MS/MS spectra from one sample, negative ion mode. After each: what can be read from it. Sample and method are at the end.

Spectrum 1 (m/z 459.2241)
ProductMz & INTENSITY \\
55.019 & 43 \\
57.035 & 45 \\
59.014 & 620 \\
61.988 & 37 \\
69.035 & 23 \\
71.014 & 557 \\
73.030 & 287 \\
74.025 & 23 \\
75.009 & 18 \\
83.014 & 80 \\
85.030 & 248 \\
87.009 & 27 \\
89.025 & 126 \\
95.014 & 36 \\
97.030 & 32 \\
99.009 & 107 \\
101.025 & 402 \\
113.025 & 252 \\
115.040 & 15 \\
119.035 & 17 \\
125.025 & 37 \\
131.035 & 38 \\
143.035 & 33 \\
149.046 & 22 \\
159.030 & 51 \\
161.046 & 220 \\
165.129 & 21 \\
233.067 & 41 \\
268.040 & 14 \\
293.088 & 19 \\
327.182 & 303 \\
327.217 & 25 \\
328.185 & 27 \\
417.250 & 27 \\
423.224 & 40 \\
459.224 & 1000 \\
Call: Level 3: related to the [M-H]- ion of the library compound, CC1(C)C2CC=C(COC3OC(COC4OCC(O)(CO)C4O)C(O)C(O)C3O)C1C2, with +CH2 (+14.0157 Da). (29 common, 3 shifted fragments) Likely C22H36O10, observed as [M-H]-. Likely change: one more CH2 (methylated form or homolog). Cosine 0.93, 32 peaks. Collision energy 27.5.
Assigned peaks: 459.224 = precursor | 327.182 = C17H27O6- (C5H8O4 lost) | 293.088 = C11H17O9- (C11H18O lost) | 233.067 = C9H13O7- | 165.129 = C11H17O- | 161.046 = C6H9O5- | 159.030 = C6H7O5- | 149.046 = C5H9O5- | 143.035 = C6H7O4- | 131.035 = C5H7O4- | 125.025 = C6H5O3- | 119.035 = C4H7O4- | 115.040 = C5H7O3- | 113.025 = C5H5O3- | 101.025 = C4H5O3- | 99.009 = C4H3O3- | 97.030 = C5H5O2- | 95.014 = C5H3O2- | 89.025 = C3H5O3- | 87.009 = C3H3O3- | 85.030 = C4H5O2- | 83.014 = C4H3O2- | 75.009 = C2H3O3- | 73.030 = C3H5O2- | 71.014 = C3H3O2- | 69.035 = C4H5O- | 59.014 = C2H3O2- | 57.035 = C3H5O- | 55.019 = C3H3O-

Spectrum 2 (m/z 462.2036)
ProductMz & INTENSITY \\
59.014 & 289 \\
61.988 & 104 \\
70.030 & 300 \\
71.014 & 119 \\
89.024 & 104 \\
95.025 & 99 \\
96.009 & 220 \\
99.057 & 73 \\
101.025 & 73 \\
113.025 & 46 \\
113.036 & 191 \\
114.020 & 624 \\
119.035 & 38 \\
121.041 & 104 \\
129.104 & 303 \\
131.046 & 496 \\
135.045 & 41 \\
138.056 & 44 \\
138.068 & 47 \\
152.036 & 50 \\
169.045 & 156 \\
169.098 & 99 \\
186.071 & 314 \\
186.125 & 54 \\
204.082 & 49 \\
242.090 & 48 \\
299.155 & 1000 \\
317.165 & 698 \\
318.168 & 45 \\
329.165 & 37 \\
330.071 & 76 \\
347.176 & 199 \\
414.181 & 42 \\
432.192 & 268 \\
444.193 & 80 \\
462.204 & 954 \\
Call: Ion formula C18H32N5O7S-; adduct and structure open. Likely class: Polypeptides. Collision energy 27.5.
Assigned peaks: 462.204 = precursor | 444.193 = C18H30N5O6S- (H2O lost) | 432.192 = C17H30N5O6S- (CH2O lost) | 414.181 = C17H28N5O5S- (CH4O2 lost) | 347.176 = C14H27N4O4S- (C4H5NO3 lost) | 317.165 = C13H25N4O3S- (C5H7NO4 lost) | 242.090 = C8H12N5O4- | 186.125 = C8H16N3O2- | 186.071 = C7H12N3OS- | 169.098 = C8H13N2O2- | 169.045 = C7H9N2OS- | 152.036 = C7H6NO3- | 138.068 = C6H8N3O- | 138.056 = C7H8NO2- | 135.045 = C8H7O2- | 131.046 = C4H7N2O3- | 129.104 = C6H13N2O- | 121.041 = C6H5N2O- | 114.020 = C4H4NO3- | 113.036 = C4H5N2O2- | 113.025 = C5H5O3- | 101.025 = C4H5O3- | 99.057 = C4H7N2O- | 96.009 = C4H2NO2- | 95.025 = C4H3N2O- | 89.024 = C3H5O3- | 71.014 = C3H3O2- | 70.030 = C3H4NO- | 59.014 = C2H3O2-

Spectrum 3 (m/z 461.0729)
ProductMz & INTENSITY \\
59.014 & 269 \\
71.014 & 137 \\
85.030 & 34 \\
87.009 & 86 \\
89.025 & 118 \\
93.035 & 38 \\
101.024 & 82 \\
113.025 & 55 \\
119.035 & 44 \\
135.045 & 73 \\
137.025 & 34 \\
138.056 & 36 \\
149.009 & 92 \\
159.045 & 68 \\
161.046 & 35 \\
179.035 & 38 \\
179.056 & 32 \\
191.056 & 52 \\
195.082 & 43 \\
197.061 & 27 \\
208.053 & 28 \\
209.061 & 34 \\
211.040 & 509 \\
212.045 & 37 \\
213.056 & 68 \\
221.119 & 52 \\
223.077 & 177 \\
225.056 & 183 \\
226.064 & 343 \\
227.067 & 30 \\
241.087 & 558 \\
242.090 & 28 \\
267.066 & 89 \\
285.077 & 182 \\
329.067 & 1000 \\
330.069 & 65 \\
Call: Ion C21H17O12-, likely [M-H]- of C21H18O12; structure open. Collision energy 27.5.
Assigned peaks: 329.067 = C17H13O7- (C4H4O5 lost) | 285.077 = C16H13O5- (C5H4O7 lost) | 267.066 = C16H11O4- (C5H6O8 lost) | 241.087 = C15H13O3- | 226.064 = C14H10O3-• | 225.056 = C14H9O3- | 223.077 = C15H11O2- | 213.056 = C13H9O3- | 211.040 = C13H7O3- | 195.082 = C14H11O- | 159.045 = C10H7O2- | 149.009 = C4H5O6- | 135.045 = C8H7O2- | 119.035 = C4H7O4- | 113.025 = C5H5O3- | 101.024 = C4H5O3- | 89.025 = C3H5O3- | 87.009 = C3H3O3- | 71.014 = C3H3O2- | 59.014 = C2H3O2-

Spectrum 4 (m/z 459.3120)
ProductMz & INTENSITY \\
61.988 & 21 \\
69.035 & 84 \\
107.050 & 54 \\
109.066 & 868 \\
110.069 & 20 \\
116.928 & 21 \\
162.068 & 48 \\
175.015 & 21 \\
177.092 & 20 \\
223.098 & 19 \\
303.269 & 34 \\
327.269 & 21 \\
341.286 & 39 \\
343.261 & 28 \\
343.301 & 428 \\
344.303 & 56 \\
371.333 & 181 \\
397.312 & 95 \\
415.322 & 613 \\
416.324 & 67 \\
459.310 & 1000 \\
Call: Ion C28H43O5-, likely [M-H]- of C28H44O5; structure open. Collision energy 27.5.
Assigned peaks: 459.310 = precursor | 415.322 = C27H43O3- (CO2 lost) | 397.312 = C27H41O2- (CH2O3 lost) | 371.333 = C26H43O- (C2O4 lost) | 343.301 = C24H39O- (C4H4O4 lost) | 341.286 = C24H37O- (C4H6O4 lost) | 109.066 = C7H9O- | 107.050 = C7H7O- | 69.035 = C4H5O-

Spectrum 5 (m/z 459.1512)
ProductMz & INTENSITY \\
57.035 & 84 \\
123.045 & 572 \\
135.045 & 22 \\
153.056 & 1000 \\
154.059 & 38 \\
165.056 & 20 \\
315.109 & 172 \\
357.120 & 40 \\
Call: Ion C20H27O12-, likely [M-H]- of C20H28O12; structure open. Collision energy 27.5.
Assigned peaks: 357.120 = C16H21O9- (C4H6O3 lost) | 315.109 = C14H19O8- (C6H8O4 lost) | 153.056 = C8H9O3- | 123.045 = C7H7O2- | 57.035 = C3H5O-

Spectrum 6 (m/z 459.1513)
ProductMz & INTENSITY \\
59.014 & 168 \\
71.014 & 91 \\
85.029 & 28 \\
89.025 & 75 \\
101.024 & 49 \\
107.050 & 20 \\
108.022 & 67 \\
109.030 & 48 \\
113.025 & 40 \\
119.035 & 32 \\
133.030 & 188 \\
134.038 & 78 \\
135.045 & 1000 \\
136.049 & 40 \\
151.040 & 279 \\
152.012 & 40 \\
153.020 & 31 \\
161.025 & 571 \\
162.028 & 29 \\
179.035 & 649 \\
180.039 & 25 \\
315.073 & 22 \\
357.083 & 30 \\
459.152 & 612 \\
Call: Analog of Regaloside C (O=C(C=Cc1ccc(O)c(O)c1)OCC(O)COC1OC(CO)C(O)C(O)C1O); mass difference +44.0262, +C2H4O. (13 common, 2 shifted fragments) So [M-H]- of C20H28O12. The scaffold is a hypothesis. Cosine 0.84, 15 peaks. Collision energy 27.5.
Assigned peaks: 459.152 = precursor | 179.035 = C9H7O4- | 161.025 = C9H5O3- | 135.045 = C8H7O2- | 133.030 = C8H5O2- | 113.025 = C5H5O3- | 107.050 = C7H7O- | 101.024 = C4H5O3- | 89.025 = C3H5O3- | 85.029 = C4H5O2- | 71.014 = C3H3O2- | 59.014 = C2H3O2-

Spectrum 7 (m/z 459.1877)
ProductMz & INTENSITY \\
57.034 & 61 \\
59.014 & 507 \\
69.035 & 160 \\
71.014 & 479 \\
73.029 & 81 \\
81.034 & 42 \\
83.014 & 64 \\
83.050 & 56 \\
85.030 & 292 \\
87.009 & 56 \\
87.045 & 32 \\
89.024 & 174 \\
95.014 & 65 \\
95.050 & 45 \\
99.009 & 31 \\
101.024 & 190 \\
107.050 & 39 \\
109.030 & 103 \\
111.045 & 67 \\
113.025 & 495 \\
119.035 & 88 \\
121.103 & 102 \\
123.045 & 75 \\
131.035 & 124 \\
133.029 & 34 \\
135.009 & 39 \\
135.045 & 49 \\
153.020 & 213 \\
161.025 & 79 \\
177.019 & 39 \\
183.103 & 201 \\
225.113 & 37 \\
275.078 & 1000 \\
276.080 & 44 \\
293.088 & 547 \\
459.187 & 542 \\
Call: Ion formula C21H31O11-; adduct and structure open. Collision energy 27.5.
Assigned peaks: 459.187 = precursor | 293.088 = C11H17O9- (C10H14O2 lost) | 275.078 = C11H15O8- (C10H16O3 lost) | 183.103 = C10H15O3- | 161.025 = C9H5O3- | 153.020 = C7H5O4- | 135.045 = C8H7O2- | 131.035 = C5H7O4- | 123.045 = C7H7O2- | 121.103 = C9H13- | 119.035 = C4H7O4- | 113.025 = C5H5O3- | 111.045 = C6H7O2- | 109.030 = C6H5O2- | 101.024 = C4H5O3- | 95.050 = C6H7O- | 95.014 = C5H3O2- | 89.024 = C3H5O3- | 87.009 = C3H3O3- | 85.030 = C4H5O2- | 83.050 = C5H7O- | 83.014 = C4H3O2- | 81.034 = C5H5O- | 73.029 = C3H5O2- | 71.014 = C3H3O2- | 69.035 = C4H5O- | 59.014 = C2H3O2- | 57.034 = C3H5O-

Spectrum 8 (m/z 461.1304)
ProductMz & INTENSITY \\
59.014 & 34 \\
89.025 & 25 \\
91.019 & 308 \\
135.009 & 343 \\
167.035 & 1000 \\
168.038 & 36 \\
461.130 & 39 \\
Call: Best ion formula, uncertain: C19H25O13-. Collision energy 27.5.
Assigned peaks: 461.130 = precursor | 167.035 = C8H7O4-

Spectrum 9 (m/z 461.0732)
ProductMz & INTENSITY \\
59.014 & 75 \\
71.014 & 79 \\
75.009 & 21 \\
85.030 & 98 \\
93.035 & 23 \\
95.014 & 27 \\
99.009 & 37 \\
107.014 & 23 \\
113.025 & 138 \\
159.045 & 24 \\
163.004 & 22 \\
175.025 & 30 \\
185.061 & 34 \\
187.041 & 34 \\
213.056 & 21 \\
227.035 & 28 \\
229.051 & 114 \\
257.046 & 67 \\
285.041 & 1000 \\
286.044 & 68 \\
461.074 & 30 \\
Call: Putatively Kaempferol 3-glucuronide (C21H18O12, [M-H]-): O=C(O)C1OC(Oc2c(-c3ccc(O)cc3)oc3cc(O)cc(O)c3c2=O)C(O)C(O)C1O Isomers are not excluded. Class: Flavonoids. Collision energy 27.5.
Assigned peaks: 461.074 = precursor | 285.041 = C15H9O6- (C6H8O6 lost) | 257.046 = C14H9O5- | 229.051 = C13H9O4- | 227.035 = C13H7O4- | 213.056 = C13H9O3- | 187.041 = C11H7O3- | 185.061 = C12H9O2- | 175.025 = C6H7O6- | 159.045 = C10H7O2- | 113.025 = C5H5O3- | 99.009 = C4H3O3- | 95.014 = C5H3O2- | 93.035 = C6H5O- | 85.030 = C4H5O2- | 75.009 = C2H3O3- | 71.014 = C3H3O2- | 59.014 = C2H3O2-

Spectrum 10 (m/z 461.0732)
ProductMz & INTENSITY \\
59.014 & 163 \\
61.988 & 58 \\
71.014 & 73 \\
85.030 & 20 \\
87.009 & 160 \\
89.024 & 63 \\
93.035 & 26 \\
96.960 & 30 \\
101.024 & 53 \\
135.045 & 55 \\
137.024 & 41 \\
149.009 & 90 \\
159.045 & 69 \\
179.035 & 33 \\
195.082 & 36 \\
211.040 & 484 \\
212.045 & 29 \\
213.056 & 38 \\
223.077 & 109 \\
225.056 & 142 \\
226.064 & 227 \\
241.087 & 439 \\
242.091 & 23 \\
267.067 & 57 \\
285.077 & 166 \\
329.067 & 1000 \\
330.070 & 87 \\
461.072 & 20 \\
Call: Ion C21H17O12-, likely [M-H]- of C21H18O12; structure open. Collision energy 27.5.
Assigned peaks: 461.072 = precursor | 329.067 = C17H13O7- (C4H4O5 lost) | 285.077 = C16H13O5- (C5H4O7 lost) | 267.067 = C16H11O4- (C5H6O8 lost) | 241.087 = C15H13O3- | 226.064 = C14H10O3-• | 225.056 = C14H9O3- | 223.077 = C15H11O2- | 211.040 = C13H7O3- | 159.045 = C10H7O2- | 149.009 = C4H5O6- | 137.024 = C7H5O3- | 135.045 = C8H7O2- | 101.024 = C4H5O3- | 89.024 = C3H5O3- | 87.009 = C3H3O3- | 71.014 = C3H3O2- | 59.014 = C2H3O2-

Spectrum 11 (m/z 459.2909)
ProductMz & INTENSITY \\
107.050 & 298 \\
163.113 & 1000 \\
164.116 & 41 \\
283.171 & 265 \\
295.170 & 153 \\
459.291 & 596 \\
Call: Ion C31H39O3-, likely [M-H]- of C31H40O3; structure open. Likely class: Benzene and substituted derivatives. Collision energy 27.5.
Assigned peaks: 459.291 = precursor | 295.170 = C20H23O2- (C11H16O lost) | 283.171 = C19H23O2- (C12H16O lost) | 163.113 = C11H15O- | 107.050 = C7H7O-
Ranked candidates for C31H40O3 [M-H]-: Cc1cc(Cc2cc(C)cc(C(C)(C)C)c2O)c(O)c(Cc2cc(C)cc(C(C)(C)C)c2O)c1 (0.48) | CCCCc1cc(C)cc(Cc2cc(C)cc(Cc3cc(C)cc(CCCC)c3O)c2O)c1O (0.05) | something else (0.47)

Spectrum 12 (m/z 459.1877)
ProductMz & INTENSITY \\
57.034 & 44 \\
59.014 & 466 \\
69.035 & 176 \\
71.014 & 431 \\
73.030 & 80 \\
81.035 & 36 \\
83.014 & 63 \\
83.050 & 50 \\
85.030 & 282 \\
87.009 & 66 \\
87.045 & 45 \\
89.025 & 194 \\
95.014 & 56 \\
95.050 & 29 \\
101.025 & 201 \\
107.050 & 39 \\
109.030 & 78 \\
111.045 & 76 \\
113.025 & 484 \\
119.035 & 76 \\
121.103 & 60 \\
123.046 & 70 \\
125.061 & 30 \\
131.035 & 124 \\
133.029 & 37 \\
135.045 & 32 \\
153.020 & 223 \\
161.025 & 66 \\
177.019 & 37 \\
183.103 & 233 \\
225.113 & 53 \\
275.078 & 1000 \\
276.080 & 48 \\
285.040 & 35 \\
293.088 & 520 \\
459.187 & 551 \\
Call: Ion formula C21H31O11-; adduct and structure open. Collision energy 27.5.
Assigned peaks: 459.187 = precursor | 293.088 = C11H17O9- (C10H14O2 lost) | 275.078 = C11H15O8- (C10H16O3 lost) | 225.113 = C12H17O4- | 183.103 = C10H15O3- | 161.025 = C9H5O3- | 153.020 = C7H5O4- | 131.035 = C5H7O4- | 123.046 = C7H7O2- | 121.103 = C9H13- | 119.035 = C4H7O4- | 113.025 = C5H5O3- | 111.045 = C6H7O2- | 109.030 = C6H5O2- | 101.025 = C4H5O3- | 95.014 = C5H3O2- | 89.025 = C3H5O3- | 87.045 = C4H7O2- | 87.009 = C3H3O3- | 85.030 = C4H5O2- | 83.050 = C5H7O- | 83.014 = C4H3O2- | 73.030 = C3H5O2- | 71.014 = C3H3O2- | 69.035 = C4H5O- | 59.014 = C2H3O2- | 57.034 = C3H5O-

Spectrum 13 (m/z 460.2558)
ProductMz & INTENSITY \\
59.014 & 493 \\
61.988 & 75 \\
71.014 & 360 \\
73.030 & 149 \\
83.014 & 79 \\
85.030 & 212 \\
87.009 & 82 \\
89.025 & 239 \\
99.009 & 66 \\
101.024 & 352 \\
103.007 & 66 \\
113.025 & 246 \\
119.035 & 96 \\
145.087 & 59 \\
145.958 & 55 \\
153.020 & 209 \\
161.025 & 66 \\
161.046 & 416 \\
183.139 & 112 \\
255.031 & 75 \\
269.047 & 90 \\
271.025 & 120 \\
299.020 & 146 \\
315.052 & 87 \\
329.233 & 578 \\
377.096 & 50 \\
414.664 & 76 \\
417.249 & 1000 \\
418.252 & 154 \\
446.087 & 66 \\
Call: Ion formula C22H38NO9-; adduct and structure open. Collision energy 27.5.
Assigned peaks: 417.249 = C21H37O8- (HNCO lost) | 329.233 = C18H33O5- (C4H5NO4 lost) | 183.139 = C11H19O2- | 161.046 = C6H9O5- | 161.025 = C9H5O3- | 153.020 = C7H5O4- | 145.087 = C7H13O3- | 119.035 = C4H7O4- | 113.025 = C5H5O3- | 101.024 = C4H5O3- | 99.009 = C4H3O3- | 89.025 = C3H5O3- | 87.009 = C3H3O3- | 85.030 = C4H5O2- | 83.014 = C4H3O2- | 73.030 = C3H5O2- | 71.014 = C3H3O2- | 59.014 = C2H3O2-

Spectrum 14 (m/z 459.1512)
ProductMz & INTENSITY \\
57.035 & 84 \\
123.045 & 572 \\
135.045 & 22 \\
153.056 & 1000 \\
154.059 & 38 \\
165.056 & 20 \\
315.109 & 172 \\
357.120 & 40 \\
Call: Ion C20H27O12-, likely [M-H]- of C20H28O12; structure open. Collision energy 27.5.
Assigned peaks: 357.120 = C16H21O9- (C4H6O3 lost) | 315.109 = C14H19O8- (C6H8O4 lost) | 153.056 = C8H9O3- | 123.045 = C7H7O2- | 57.035 = C3H5O-

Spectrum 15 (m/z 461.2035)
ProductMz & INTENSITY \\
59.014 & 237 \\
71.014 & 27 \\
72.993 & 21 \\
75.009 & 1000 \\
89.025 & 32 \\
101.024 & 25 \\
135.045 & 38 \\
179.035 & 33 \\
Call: Ion formula C21H33O11-; adduct and structure open. Collision energy 27.5.
Assigned peaks: 75.009 = C2H3O3- | 59.014 = C2H3O2-

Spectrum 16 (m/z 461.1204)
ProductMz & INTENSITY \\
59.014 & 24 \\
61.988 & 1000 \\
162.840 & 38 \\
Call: No annotation. Collision energy 27.5.

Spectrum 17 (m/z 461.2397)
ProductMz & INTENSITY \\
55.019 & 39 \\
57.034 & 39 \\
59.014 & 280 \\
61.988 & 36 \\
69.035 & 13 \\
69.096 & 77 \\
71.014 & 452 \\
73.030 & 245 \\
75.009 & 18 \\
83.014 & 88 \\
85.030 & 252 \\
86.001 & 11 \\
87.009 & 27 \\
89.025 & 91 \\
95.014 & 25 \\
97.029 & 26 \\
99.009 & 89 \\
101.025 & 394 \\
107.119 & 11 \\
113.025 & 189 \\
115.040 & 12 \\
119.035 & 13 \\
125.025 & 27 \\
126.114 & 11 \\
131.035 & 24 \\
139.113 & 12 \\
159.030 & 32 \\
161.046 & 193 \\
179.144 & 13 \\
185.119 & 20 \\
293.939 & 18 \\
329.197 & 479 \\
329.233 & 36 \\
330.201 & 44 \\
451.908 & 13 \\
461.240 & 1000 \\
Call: Level 3: related to the [M-H]- ion of a known compound, CC1(C)C2CC=C(COC3OC(COC4OCC(O)(CO)C4O)C(O)C(O)C3O)C1C2, with +CH4 (+16.0313 Da). 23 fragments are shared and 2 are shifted. So [M-H]- of C22H38O10. The link is tentative. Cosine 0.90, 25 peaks. Collision energy 27.5.
Assigned peaks: 461.240 = precursor | 329.197 = C17H29O6- (C5H8O4 lost) | 161.046 = C6H9O5- | 159.030 = C6H7O5- | 131.035 = C5H7O4- | 125.025 = C6H5O3- | 119.035 = C4H7O4- | 115.040 = C5H7O3- | 113.025 = C5H5O3- | 101.025 = C4H5O3- | 99.009 = C4H3O3- | 97.029 = C5H5O2- | 95.014 = C5H3O2- | 89.025 = C3H5O3- | 87.009 = C3H3O3- | 85.030 = C4H5O2- | 83.014 = C4H3O2- | 75.009 = C2H3O3- | 73.030 = C3H5O2- | 71.014 = C3H3O2- | 69.035 = C4H5O- | 59.014 = C2H3O2- | 57.034 = C3H5O- | 55.019 = C3H3O-

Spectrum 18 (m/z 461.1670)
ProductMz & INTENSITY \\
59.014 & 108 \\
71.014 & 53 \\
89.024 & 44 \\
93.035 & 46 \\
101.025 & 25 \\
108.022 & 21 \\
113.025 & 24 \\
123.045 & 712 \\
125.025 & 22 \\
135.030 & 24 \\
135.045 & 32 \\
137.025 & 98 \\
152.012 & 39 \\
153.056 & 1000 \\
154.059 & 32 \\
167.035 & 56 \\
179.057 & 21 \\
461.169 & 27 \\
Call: Ion C20H29O12-, likely [M-H]- of C20H30O12; structure open. Likely class: Organooxygen compounds. Collision energy 27.5.
Assigned peaks: 461.169 = precursor | 167.035 = C8H7O4- | 153.056 = C8H9O3- | 137.025 = C7H5O3- | 123.045 = C7H7O2- | 93.035 = C6H5O- | 89.024 = C3H5O3- | 71.014 = C3H3O2- | 59.014 = C2H3O2-

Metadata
Organism listed for the study: Clematis chinensis
Instrument: Q Exactive
Study: Reference metabolome of Clematis chinensis, several tissues, redundant spectra removed
